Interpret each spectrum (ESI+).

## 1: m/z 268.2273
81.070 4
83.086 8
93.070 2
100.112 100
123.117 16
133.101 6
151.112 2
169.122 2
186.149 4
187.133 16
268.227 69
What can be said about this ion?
Composition C16H30NO2+; not identified further. Elutes at 4.2 min.

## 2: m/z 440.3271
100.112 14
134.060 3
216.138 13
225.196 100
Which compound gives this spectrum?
Fragment formulas: 225.196 C13H25N2O+, 216.138 C14H18NO+, 100.112 C6H14N+. Tentative composition C27H42N3O2+. Elutes at 4.2 min.

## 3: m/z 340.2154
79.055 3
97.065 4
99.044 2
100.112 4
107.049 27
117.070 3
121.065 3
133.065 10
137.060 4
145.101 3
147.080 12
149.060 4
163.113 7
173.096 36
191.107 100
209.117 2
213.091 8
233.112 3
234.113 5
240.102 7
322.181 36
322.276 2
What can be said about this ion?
Unassigned. Elutes at 4.3 min.

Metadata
Organism or sample type: Marinobacter
Mass spectrometer: Q Exactive
Preparation in this study: C18 reversed-phase UHPLC on a Thermo Q Exactive, positive polarity data-dependent MS/MS.
Treatment: iron 3 mM
Title: Bacterial inhibitory zone exp 20190118
Tags: bacteria
MassIVE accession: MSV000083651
